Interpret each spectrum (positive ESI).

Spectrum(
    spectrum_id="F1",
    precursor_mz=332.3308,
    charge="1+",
    peaks=[(58.0660, 10, "C3H8N+"), (91.0548, 13, "C7H7+"), (117.0702, 4), (119.0857, 100, "C9H11+"), (136.1120, 3), (212.2373, 14, "C14H30N+"), (332.3311, 52, "precursor")]
)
Ion formula probably C23H42N+. Confidence 0.79. RT = 35.8 min

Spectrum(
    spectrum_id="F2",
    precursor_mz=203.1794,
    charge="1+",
    peaks=[(81.0709, 10, "C6H9+"), (95.0860, 28, "C7H11+"), (107.0859, 18, "C8H11+ (loss of C7H12)"), (109.1015, 18, "C8H13+ (loss of C7H10)"), (119.0861, 9, "C9H11+ (loss of C6H12)"), (123.1173, 8, "C9H15+ (loss of C6H8)"), (143.1672, 7), (147.1169, 26, "C11H15+ (loss of C4H8)"), (161.1324, 18, "C12H17+ (loss of C3H6)"), (176.2084, 7), (203.1796, 100, "precursor")]
)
Composition C15H23+; not identified further. Confidence 1.00. RT = 36.1 min

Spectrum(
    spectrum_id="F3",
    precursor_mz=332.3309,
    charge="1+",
    peaks=[(58.0661, 8, "C3H8N+"), (91.0548, 14, "C7H7+"), (119.0857, 100, "C9H11+"), (136.1121, 4), (212.2380, 10, "C14H30N+"), (332.3309, 63, "precursor")]
)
Ion formula probably C23H42N+. Confidence 0.79. RT = 36.2 min

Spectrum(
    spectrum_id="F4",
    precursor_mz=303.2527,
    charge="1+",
    peaks=[(57.0709, 100, "C4H9+"), (67.0551, 17, "C5H7+"), (69.0706, 17, "C5H9+"), (71.0863, 63, "C5H11+"), (75.0448, 5), (81.0707, 19, "C6H9+"), (83.0862, 11, "C6H11+"), (85.1018, 42, "C6H13+"), (92.0108, 15), (95.0863, 46, "C7H11+"), (109.1016, 17, "C8H13+"), (211.2061, 27, "C14H27O+ (loss of C3H8O3)"), (285.2417, 52)]
)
Lipid MG 14:0 (C17H34O4, [M+H]+), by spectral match. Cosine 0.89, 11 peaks. RT = 37.1 min

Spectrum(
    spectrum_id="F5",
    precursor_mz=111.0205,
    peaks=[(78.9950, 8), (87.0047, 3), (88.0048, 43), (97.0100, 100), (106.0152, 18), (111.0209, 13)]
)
Unassigned. RT = 37.4 min

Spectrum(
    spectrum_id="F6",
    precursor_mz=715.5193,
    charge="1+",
    peaks=[(57.0708, 31, "C4H9+"), (71.0863, 20, "C5H11+"), (73.0656, 12, "C4H9O+"), (85.1018, 14, "C6H13+"), (87.0447, 14, "C4H7O2+"), (89.0604, 100, "C4H9O2+"), (92.0107, 13), (117.0907, 9, "C6H13O2+"), (133.0860, 27, "C6H13O3+"), (169.1226, 7, "C10H17O2+"), (169.8128, 6), (176.0891, 6), (177.1121, 12, "C8H17O4+"), (218.7591, 6), (222.8354, 6), (229.9190, 6), (302.3205, 7), (682.9932, 9)]
)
C36H75O13+; most likely C36H74O13 as [M+H]+. No structure assigned. Likely class: Organooxygen compounds. Confidence 0.94. RT = 37.5 min.
Ranked candidates for C36H74O13 [M+H]+: CCCCCCCCCCCCOCCOCCOCCOCCOCCOCCOCCOCCOCCOCCOCCOCCO, p=49% | other, p=51%

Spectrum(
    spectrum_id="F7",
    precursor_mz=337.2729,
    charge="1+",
    peaks=[(55.0552, 17, "C4H7+"), (67.0552, 54, "C5H7+"), (69.0704, 16, "C5H9+"), (79.0549, 28, "C6H7+"), (81.0705, 55, "C6H9+"), (83.0860, 15, "C6H11+"), (85.0291, 52, "C4H5O2+"), (93.0705, 20, "C7H9+"), (95.0496, 31, "C6H7O+"), (95.0860, 47, "C7H11+"), (103.0395, 13, "C4H7O3+"), (107.0861, 22, "C8H11+"), (109.1013, 16, "C8H13+"), (113.0600, 100, "C6H9O2+"), (121.1015, 44, "C9H13+"), (133.1015, 20, "C10H13+"), (135.1173, 39, "C10H15+"), (149.1323, 20, "C11H17+"), (219.2110, 57, "C16H27+"), (245.2249, 12), (319.2635, 17, "C21H35O2+ (loss of H2O)"), (337.2740, 23, "precursor")]
)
Composition C21H37O3+; not identified further. Confidence 0.99. RT = 37.8 min

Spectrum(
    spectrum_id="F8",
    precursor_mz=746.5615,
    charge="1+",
    peaks=[(57.0707, 28, "C4H9+"), (66.0950, 6), (71.0863, 27, "C5H11+"), (73.0655, 9, "C4H9O+"), (74.9973, 5), (85.1017, 16, "C6H13+"), (87.0447, 13, "C4H7O2+"), (89.0603, 100, "C4H9O2+"), (108.0196, 6), (112.8785, 6), (123.9870, 7), (133.0858, 39, "C6H13O3+"), (170.8092, 7), (177.1128, 12, "C8H17O4+"), (393.6880, 7), (674.9162, 8), (682.2206, 7), (682.9864, 9), (729.5308, 14), (746.5634, 51, "precursor")]
)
C37H80NO13+; most likely C37H76O13 as [M+NH4]+. No structure assigned. Likely class: Organooxygen compounds. Confidence 0.93. RT = 39.9 min.
Ranked candidates for C37H76O13 [M+NH4]+: CCCCCCCCCCCCCOCCOCCOCCOCCOCCOCCOCCOCCOCCOCCOCCOCCO, p=30% | CC(C)CCCCCCCCCCOCCOCCOCCOCCOCCOCCOCCOCCOCCOCCOCCOCCO, p=6% | other, p=64%

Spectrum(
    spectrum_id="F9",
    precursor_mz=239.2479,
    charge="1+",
    peaks=[(54.8958, 3), (57.0708, 22, "C4H9+"), (71.0610, 5, "C3H7N2+"), (71.0864, 18, "C5H11+"), (82.0418, 4), (85.1022, 6, "C6H13+"), (89.0606, 4), (116.9262, 5), (175.9023, 4), (239.2478, 100, "precursor")]
)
C15H31N2+; most likely C15H30N2 as [M+H]+. No structure assigned. Likely class: Organonitrogen compounds. Confidence 0.93. RT = 40.5 min.
Ranked candidates for C15H30N2 [M+H]+: 3-(dodecylamino)propanenitrile, CCCCCCCCCCCCNCCC#N, p=18% | other, p=82%

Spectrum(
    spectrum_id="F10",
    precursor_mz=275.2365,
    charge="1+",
    peaks=[(55.0551, 7, "C4H7+"), (57.0708, 7, "C4H9+"), (65.0542, 6), (67.0551, 24, "C5H7+"), (69.0346, 8, "C4H5O+"), (71.0862, 7, "C5H11+"), (79.0549, 14, "C6H7+"), (81.0341, 39, "C5H5O+"), (95.0496, 100, "C6H7O+"), (97.8522, 7), (107.0497, 17, "C7H7O+"), (121.0649, 7, "C8H9O+"), (236.1737, 7), (275.2374, 26, "precursor")]
)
Composition C19H31O+; not identified further. Confidence 0.99. RT = 40.6 min

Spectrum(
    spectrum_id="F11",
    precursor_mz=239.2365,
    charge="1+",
    peaks=[(55.0552, 13, "C4H7+"), (57.0708, 100, "C4H9+"), (67.0550, 31, "C5H7+"), (69.0706, 11, "C5H9+"), (71.0863, 68, "C5H11+"), (81.0706, 31, "C6H9+"), (83.0861, 40, "C6H11+"), (85.1018, 44, "C6H13+"), (92.0115, 13), (95.0858, 73, "C7H11+"), (97.1018, 11, "C7H13+"), (109.1014, 27, "C8H13+"), (116.9072, 8), (123.1163, 8, "C9H15+"), (239.2332, 9)]
)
Composition C16H31O+; not identified further. Likely class: Fatty Acyls. Confidence 1.00. RT = 41.1 min

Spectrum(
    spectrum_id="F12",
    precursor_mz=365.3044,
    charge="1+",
    peaks=[(55.0552, 22, "C4H7+"), (57.0708, 9, "C4H9+"), (67.0551, 73, "C5H7+"), (69.0708, 31, "C5H9+"), (79.0549, 27, "C6H7+"), (81.0705, 80, "C6H9+"), (83.0863, 21, "C6H11+"), (91.0548, 15, "C7H7+"), (93.0704, 39, "C7H9+"), (95.0861, 100, "C7H11+"), (97.1014, 13, "C7H13+"), (105.0705, 12, "C8H9+"), (107.0860, 33, "C8H11+"), (109.1016, 38, "C8H13+"), (121.1012, 57, "C9H13+"), (123.1169, 17, "C9H15+"), (135.1168, 37, "C10H15+"), (147.1166, 12, "C11H15+"), (149.1327, 16, "C11H17+"), (287.2731, 22), (305.2842, 26, "C21H37O+ (loss of C2H4O2)"), (365.3045, 13, "precursor")]
)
Composition C23H41O3+; not identified further. Confidence 1.00. RT = 42.1 min

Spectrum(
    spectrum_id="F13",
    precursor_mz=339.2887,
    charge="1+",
    peaks=[(55.0552, 23, "C4H7+"), (57.0344, 19, "C3H5O+"), (57.0708, 15, "C4H9+"), (67.0551, 15, "C5H7+"), (69.0707, 39, "C5H9+"), (71.0864, 8, "C5H11+"), (79.0548, 5, "C6H7+"), (81.0706, 21, "C6H9+"), (83.0861, 28, "C6H11+"), (93.0703, 11, "C7H9+"), (95.0860, 28, "C7H11+"), (97.1016, 19, "C7H13+"), (107.0859, 6, "C8H11+"), (109.1013, 15, "C8H13+"), (111.1172, 6, "C8H15+"), (121.1012, 12, "C9H13+"), (135.1167, 8, "C10H15+"), (149.1324, 6, "C11H17+"), (191.0002, 10), (227.0369, 4), (265.2535, 10, "C18H33O+ (loss of C3H6O2)"), (339.2890, 100, "precursor")]
)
Composition C21H39O3+; not identified further. Likely class: Glycerolipids. Confidence 1.00. RT = 42.1 min

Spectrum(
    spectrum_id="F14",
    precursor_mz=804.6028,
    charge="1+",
    peaks=[(57.0708, 26, "C4H9+"), (71.0863, 36, "C5H11+"), (73.0656, 12, "C4H9O+"), (83.0864, 6, "C6H11+"), (85.1020, 19, "C6H13+"), (87.0444, 10, "C4H7O2+"), (89.0603, 100, "C4H9O2+"), (92.0092, 9), (111.9144, 8), (117.0914, 13, "C6H13O2+"), (133.0860, 43, "C6H13O3+"), (177.1124, 16, "C8H17O4+"), (214.7766, 8), (216.0145, 7, "C7H6NO7+"), (295.0977, 8), (573.6440, 7), (682.9963, 9), (787.5699, 15), (802.4002, 8), (804.6050, 78, "precursor")]
)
C40H86NO14+; most likely C40H82O14 as [M+NH4]+. No structure assigned. Likely class: Organooxygen compounds. Confidence 0.93. RT = 42.3 min.
Ranked candidates for C40H82O14 [M+NH4]+: CCCCCCCCCCCCCCOCCOCCOCCOCCOCCOCCOCCOCCOCCOCCOCCOCCOCCO, p=51% | other, p=49%

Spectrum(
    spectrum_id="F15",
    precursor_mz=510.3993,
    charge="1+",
    peaks=[(57.0708, 40, "C4H9+"), (59.0500, 23, "C3H7O+"), (71.0864, 36, "C5H11+"), (85.1019, 25, "C6H13+"), (87.0447, 26, "C4H7O2+"), (89.0602, 48, "C4H9O2+"), (103.0394, 100, "C4H7O3+"), (103.0758, 29, "C5H11O2+"), (115.0064, 5), (129.8780, 6), (133.0864, 11, "C6H13O3+"), (147.0652, 9, "C6H11O4+"), (147.1019, 10, "C7H15O3+"), (300.3594, 5), (469.3273, 24), (493.3685, 28), (510.4011, 28, "precursor")]
)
C26H56NO8+; most likely C26H52O8 as [M+NH4]+. No structure assigned. Likely class: Carboxylic acids and derivatives. Confidence 0.99. RT = 42.3 min.
Ranked candidates for C26H52O8 [M+NH4]+: CCCCCCCCCCCCCCOCCOCCOCCOCCOCCOCC(=O)O, p=18% | other, p=82%

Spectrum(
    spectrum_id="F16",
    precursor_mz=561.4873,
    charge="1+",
    peaks=[(56.9664, 3), (57.0708, 3, "C4H9+"), (67.0551, 23, "C5H7+"), (69.0707, 8, "C5H9+"), (81.0707, 26, "C6H9+"), (83.0861, 11, "C6H11+"), (93.0706, 5, "C7H9+"), (95.0860, 25, "C7H11+"), (97.1020, 5, "C7H13+"), (105.0706, 4, "C8H9+"), (107.0860, 5, "C8H11+"), (109.1016, 13, "C8H13+"), (131.0675, 4), (133.1017, 4, "C10H13+"), (159.1172, 5, "C12H15+"), (223.1700, 4, "C14H23O2+"), (307.2637, 7, "C20H35O2+"), (543.4786, 5, "C36H63O3+ (loss of H2O)"), (561.4868, 100, "precursor")]
)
Composition C36H65O4+; not identified further. Confidence 0.99. RT = 42.5 min

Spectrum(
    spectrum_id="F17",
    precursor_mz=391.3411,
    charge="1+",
    peaks=[(57.0708, 38, "C4H9+"), (71.0863, 35, "C5H11+"), (73.0655, 4), (83.0862, 4), (85.1018, 20, "C6H13+"), (89.0603, 100), (107.0706, 8, "C4H11O3+"), (133.0860, 31), (149.0230, 3), (151.0965, 5, "C6H15O4+"), (177.1121, 10), (195.1226, 33, "C8H19O5+"), (285.2789, 3), (391.3413, 62, "precursor")]
)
Composition C22H47O5+; not identified further. Confidence 1.00. RT = 43.6 min

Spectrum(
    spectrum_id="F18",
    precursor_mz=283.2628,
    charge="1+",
    peaks=[(55.0551, 49, "C4H7+"), (57.0708, 83, "C4H9+"), (67.0551, 27, "C5H7+"), (69.0708, 100, "C5H9+"), (70.0740, 45), (71.0863, 55, "C5H11+"), (81.0705, 56, "C6H9+"), (83.0863, 69, "C6H11+"), (84.0897, 27), (86.0612, 21), (92.0108, 31), (95.0859, 54, "C7H11+"), (97.1018, 64, "C7H13+"), (98.1052, 29), (100.0763, 23), (109.1017, 25, "C8H13+"), (111.0806, 24, "C7H11O+"), (121.1012, 23, "C9H13+"), (135.1166, 33, "C10H15+"), (136.1201, 22), (248.2457, 38), (266.2568, 56)]
)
Composition C18H35O2+; not identified further. Confidence 1.00. RT = 43.7 min

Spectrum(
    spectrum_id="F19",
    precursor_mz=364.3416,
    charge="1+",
    peaks=[(57.0708, 40, "C4H9+"), (69.0708, 4), (71.0864, 36, "C5H11+"), (71.9439, 4), (85.1017, 18, "C6H13+"), (89.0602, 100), (107.0698, 4, "C4H11O3+"), (133.0860, 19), (151.0963, 50, "C6H15O4+"), (312.2421, 5), (347.3149, 74)]
)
C20H46NO4+; most likely C20H42O4 as [M+NH4]+. No structure assigned. Likely class: Organooxygen compounds. Confidence 0.96. RT = 44.0 min.
Ranked candidates for C20H42O4 [M+NH4]+: 2-[2-(2-tetradecoxyethoxy)ethoxy]ethanol, CCCCCCCCCCCCCCOCCOCCOCCO, p=50% | other, p=50%

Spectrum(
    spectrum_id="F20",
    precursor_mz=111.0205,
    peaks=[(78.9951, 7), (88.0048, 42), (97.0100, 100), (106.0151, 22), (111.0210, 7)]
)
Unassigned. RT = 46.6 min

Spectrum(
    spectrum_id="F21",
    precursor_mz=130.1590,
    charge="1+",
    peaks=[(57.0707, 15, "C4H9+ (loss of C4H11N)"), (74.0972, 16, "C4H12N+ (loss of C4H8)"), (87.0047, 14), (130.1590, 100, "precursor")]
)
Composition C8H20N+; not identified further. Likely class: Organonitrogen compounds. Confidence 1.00. RT = 52.0 min

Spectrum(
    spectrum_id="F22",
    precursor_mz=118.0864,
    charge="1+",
    peaks=[(53.9554, 3), (58.0663, 4, "C3H8N+ (loss of C2H4O2)"), (72.0815, 11, "C4H10N+ (loss of CH2O2)"), (118.0865, 100, "precursor")]
)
Composition C5H12NO2+; not identified further. Confidence 0.93. RT = 52.7 min

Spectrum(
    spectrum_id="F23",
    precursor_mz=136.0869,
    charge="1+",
    peaks=[(54.0348, 9, "C3H4N+ (loss of C4H6N2)"), (68.0503, 10, "C4H6N+ (loss of C3H4N2)"), (81.0454, 2), (83.0613, 2, "C4H7N2+ (loss of C3H3N)"), (84.0323, 2), (93.0453, 13, "C5H5N2+ (loss of C2H5N)"), (94.0485, 23), (94.0533, 8, "C5H6N2+•"), (95.0562, 19), (95.0610, 29, "C5H7N2+ (loss of C2H3N)"), (96.0687, 52), (107.0609, 2, "C6H7N2+ (loss of CH3N)"), (108.0561, 2, "C5H6N3+ (loss of C2H4)"), (108.0687, 2), (109.0765, 39, "C6H9N2+ (loss of HCN)"), (119.0604, 2, "C7H7N2+ (loss of NH3)"), (136.0875, 100, "precursor")]
)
Composition C7H10N3+; not identified further. Confidence 1.00. RT = 54.8 min

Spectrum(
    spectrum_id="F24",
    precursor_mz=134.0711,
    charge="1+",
    peaks=[(66.0347, 11, "C4H4N+ (loss of C3H4N2)"), (92.0373, 2), (93.0453, 59, "C5H5N2+ (loss of C2H3N)"), (107.0612, 5, "C6H7N2+ (loss of HCN)"), (111.0554, 13), (125.0711, 2), (134.0720, 100, "precursor")]
)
Composition C7H8N3+; not identified further. Confidence 1.00. RT = 54.9 min

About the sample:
MS platform: Q Exactive
Material: sewage sludge
Method: iterative inclusion list acquisition
Dataset: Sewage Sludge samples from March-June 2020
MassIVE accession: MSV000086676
